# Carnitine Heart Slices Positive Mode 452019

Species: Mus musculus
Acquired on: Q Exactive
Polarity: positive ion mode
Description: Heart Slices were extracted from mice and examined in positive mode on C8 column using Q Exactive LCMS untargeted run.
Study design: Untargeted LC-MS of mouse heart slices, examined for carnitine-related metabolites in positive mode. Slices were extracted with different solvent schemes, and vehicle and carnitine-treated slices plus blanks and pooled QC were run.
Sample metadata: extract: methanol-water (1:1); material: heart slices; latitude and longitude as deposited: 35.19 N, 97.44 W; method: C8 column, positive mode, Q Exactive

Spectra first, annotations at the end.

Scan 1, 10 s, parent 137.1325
tall, above 25% of base peak at m/z 55.0550 [C4H7+ (C6H10 lost)]	67.0549 [C5H7+ (C5H10 lost)]	69.0705 [C5H9+ (C5H8 lost)]	79.0547 [C6H7+ (C4H10 lost)]	81.0704 [C6H9+ (C4H8 lost)]	83.0496	91.0546	93.0702 [C7H9+ (C3H8 lost)]	95.0859 [C7H11+ (C3H6 lost)]	97.0652	109.0651.
medium, 5-25% at m/z 53.0394 [C4H5+ (C6H12 lost)]	55.0186	69.0340	81.0340	94.0407	95.0495	109.1013 [C8H13+ (C2H4 lost)]	119.0356	121.0284	121.1012 [C9H13+ (CH4 lost)]	135.1167.
Scan 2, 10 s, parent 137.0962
tall, above 25% of base peak at m/z 67.0549 [C5H7+ (C4H6O lost)]	79.0548 [C6H7+ (C3H6O lost)]	81.0704 [C6H9+ (C3H4O lost)]	83.0496 [C5H7O+ (C4H6 lost)]	91.0547 [C7H7+ (C2H6O lost)]	93.0703 [C7H9+ (C2H4O lost)]	95.0495 [C6H7O+ (C3H6 lost)]	95.0859 [C7H11+ (C2H2O lost)]	97.0652 [C6H9O+ (C3H4 lost)]	109.0651 [C7H9O+ (C2H4 lost)]	137.0965 [C9H13O+ (precursor)].
medium, 5-25% at m/z 55.0186 [C3H3O+ (C6H10 lost)]	55.0550 [C4H7+ (C5H6O lost)]	69.0705 [C5H9+ (C4H4O lost)]	81.0341 [C5H5O+ (C4H8 lost)]	94.0412 [C6H6O+•]	107.0857 [C8H11+ (CH2O lost)]	110.0352	119.0353	121.0282	121.1016	135.1172.
Scan 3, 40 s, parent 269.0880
tall, above 25% of base peak at m/z 137.0458 [C5H5N4O+ (C5H8O4 lost)].
medium, 5-25% at m/z 55.0550 [C4H7+]	57.0706 [C4H9+]	67.0549 [C5H7+]	69.0705 [C5H9+]	71.0861	79.0548 [C6H7+ (C4H6N4O5 lost)]	81.0704 [C6H9+ (C4H4N4O5 lost)]	83.0860 [C6H11+ (C4H2N4O5 lost)]	93.0703 [C7H9+ (C3H4N4O5 lost)]	95.0859 [C7H11+ (C3H2N4O5 lost)]	97.0652 [C6H9O+ (C4H4N4O4 lost)]	109.1014 [C8H13+ (C2N4O5 lost)]	136.0616 [C4H10NO4+ (C6H3N3O lost)]	153.0406 [C5H5N4O2+ (C5H8O3 lost)]	169.9856	170.9137	250.8806	251.1998	267.1084.
short, below 5% at m/z 107.0858 [C8H11+ (C2H2N4O5 lost)]	138.0494.
Scan 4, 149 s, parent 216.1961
tall, above 25% of base peak at m/z 55.0550 [C4H7+ (C8H19NO2 lost)]	56.9655	57.0706 [C4H9+ (C8H17NO2 lost)]	67.0548 [C5H7+ (C7H19NO2 lost)]	69.0705 [C5H9+ (C7H17NO2 lost)]	79.0548 [C6H7+ (C6H19NO2 lost)]	81.0704 [C6H9+ (C6H17NO2 lost)]	83.0860 [C6H11+ (C6H15NO2 lost)]	91.0546	93.0702 [C7H9+ (C5H17NO2 lost)]	95.0859 [C7H11+ (C5H15NO2 lost)]	97.0652 [C6H9O+ (C6H17NO lost)]	97.1015 [C7H13+ (C5H13NO2 lost)]	107.0858 [C8H11+ (C4H15NO2 lost)]	121.1013 [C9H13+ (C3H13NO2 lost)]	163.1481 [C12H19+ (2 H2O + NH3 lost)]	181.1585 [C12H21O+ (H2O + NH3 lost)]	198.1853 [C12H24NO+ (H2O lost)]	199.0450.
medium, 5-25% at m/z 72.0814 [C4H10N+ (C8H16O2 lost)]	81.0341	129.0699.
Scan 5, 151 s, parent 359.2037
tall, above 25% of base peak at m/z 177.0883	207.0989 [C7H15N2O5+ (C7H12N4 lost)].
medium, 5-25% at m/z 69.0453 [C3H5N2+]	85.0289 [C4H5O2+]	178.0924	283.1511 [C11H19N6O3+ (C3H8O2 lost)].
short, below 5% at m/z 60.0451	67.0549	79.0548	81.0704 [C6H9+]	91.0547	93.0702	95.0860	96.0562	105.0702	208.1023	253.1409.
Scan 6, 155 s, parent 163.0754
tall, above 25% of base peak at m/z 105.0338 [C7H5O+ (C3H6O lost)]	163.0752 [C10H11O2+ (precursor)].
medium, 5-25% at m/z 79.0548 [C6H7+ (C4H4O2 lost)]	80.9456	91.0547 [C7H7+ (C3H4O2 lost)]	93.0703 [C7H9+ (C3H2O2 lost)]	105.0702 [C8H9+ (C2H2O2 lost)]	106.0372	116.9663	117.0701 [C9H9+ (CH2O2 lost)]	119.0857 [C9H11+ (CO2 lost)]	139.9821	140.0298.
short, below 5% at m/z 67.0549 [C5H7+ (C5H4O2 lost)]	81.0704 [C6H9+ (C4H2O2 lost)]	95.0496 [C6H7O+ (C4H4O lost)]	98.9559	107.0494 [C7H7O+ (C3H4O lost)]	107.0857 [C8H11+ (C2O2 lost)]	121.0649	135.0807	145.0650.
Scan 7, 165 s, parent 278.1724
tall, above 25% of base peak at m/z 67.0549 [C5H7+]	79.0548 [C6H7+ (C8H18NNaO3 lost)]	81.0704 [C6H9+ (C8H16NNaO3 lost)]	93.0703 [C7H9+ (C7H16NNaO3 lost)]	95.0859 [C7H11+ (C7H14NNaO3 lost)]	107.0859 [C8H11+ (C6H14NNaO3 lost)]	278.1723 [C14H25NNaO3+ (precursor)].
medium, 5-25% at m/z 55.0550 [C4H7+]	69.0705 [C5H9+]	71.0861 [C5H11+]	91.0546 [C7H7+ (C7H18NNaO3 lost)]	99.0808 [C6H11O+ (C8H14NNaO2 lost)]	105.0702 [C8H9+ (C6H16NNaO3 lost)]	109.1014 [C8H13+ (C6H12NNaO3 lost)]	119.0857 [C9H11+ (C5H14NNaO3 lost)]	121.1013 [C9H13+ (C5H12NNaO3 lost)]	133.1012 [C10H13+ (C4H12NNaO3 lost)]	135.1168 [C10H15+ (C4H10NNaO3 lost)]	147.1169 [C11H15+ (C3H10NNaO3 lost)]	149.1324 [C11H17+ (C3H8NNaO3 lost)]	163.1119 [C11H15O+ (C3H10NNaO2 lost)]	259.2050.
Scan 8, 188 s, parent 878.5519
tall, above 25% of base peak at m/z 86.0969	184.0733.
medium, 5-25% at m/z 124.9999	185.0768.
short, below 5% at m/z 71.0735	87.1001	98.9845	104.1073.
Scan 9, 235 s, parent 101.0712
tall, above 25% of base peak at m/z 59.0611 [C2H7N2+ (C2H2O lost)].
medium, 5-25% at m/z 56.0502 [C3H6N+ (CH3NO lost)]	57.0455 [C2H5N2+ (C2H4O lost)]	58.0295 [C2H4NO+ (C2H5N lost)]	58.0659 [C3H8N+ (HNCO lost)]	60.0451 [C2H6NO+ (C2H3N lost)]	72.0450 [C3H6NO+ (CH3N lost)]	82.0657	87.0683	99.0557	101.0714 [C4H9N2O+ (precursor)].
short, below 5% at m/z 55.0550	58.0533	60.0645	72.0688	72.0814	74.0970	83.0246	85.0289	99.0920.
Scan 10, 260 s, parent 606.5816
tall, above 25% of base peak at m/z 55.0550 [C4H7+]	57.0706 [C4H9+]	67.0549 [C5H7+]	69.0705 [C5H9+]	71.0861 [C5H11+]	79.0548 [C6H7+]	81.0704 [C6H9+]	82.0656 [C5H8N+]	83.0860 [C6H11+]	86.0968	95.0859 [C7H11+]	184.0732	262.2526 [C18H32N+]	264.2682 [C18H34N+]	265.2725.
medium, 5-25% at m/z 85.1017 [C6H13+]	93.0701 [C7H9+]	97.1015 [C7H13+]	107.0857 [C8H11+]	109.1014 [C8H13+]	124.9998	263.2560.
Scan 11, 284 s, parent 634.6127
tall, above 25% of base peak at m/z 82.0656 [C5H8N+]	262.2525 [C18H32N+]	264.2682 [C18H34N+].
medium, 5-25% at m/z 55.0550 [C4H7+]	56.0502 [C3H6N+]	67.0548 [C5H7+]	69.0704 [C5H9+]	79.0547 [C6H7+]	81.0703 [C6H9+]	83.0860 [C6H11+]	86.0969 [C5H12N+]	93.0701 [C7H9+]	95.0858 [C7H11+]	124.9999	184.0734	250.2525 [C17H32N+]	263.2552	265.2714	280.2626	616.6024 [C41H78NO2+ (H2O lost)].
short, below 5% at m/z 57.0706 [C4H9+]	109.1013 [C8H13+].

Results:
1 (137.1325): The ion is C10H17+.
2 (137.0962): The ion is C9H13O+. Estimated probability 1.00.
3 (269.0880): Likely formula C10H12N4O5 ([M+H]+, ion C10H13N4O5+).
Ranked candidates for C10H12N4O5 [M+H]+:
Allopurinol riboside, OCC1OC(n2ncc3c(O)ncnc32)C(O)C1O 0.10
Inosine, O=c1nc[nH]c2c1ncn2C1OC(CO)C(O)C1O 0.09
none of these 0.81
4 (216.1961): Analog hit: 12-Hydroxy lauric acid | O=C(O)CCCCCCCCCCCO | [M+H]+ | delta -0.9840 | +HN -O. So [M+H]+ of C12H25NO2. Most simply O replaced by NH (such as acid to amide), position undetermined. The formula is firmer than the structure.
5 (359.2037): The ion is C14H27N6O5+. Likely class: Organonitrogen compounds.
6 (163.0754): The ion is C10H11O2+.
7 (278.1724): The ion is C14H25NNaO3+. Another ion of the same compound would help confirm this.
8 (878.5519): Not annotated.
9 (101.0712): Likely formula C4H8N2O ([M+H]+, ion C4H9N2O+).
10 (606.5816): Level 3: Cer 39:2;O2 | C39H75NO3 | [M+H]+.
11 (634.6127): Likely formula C41H79NO3 ([M+H]+, ion C41H80NO3+). Likely class: Sphingolipids. Estimated probability 0.97.
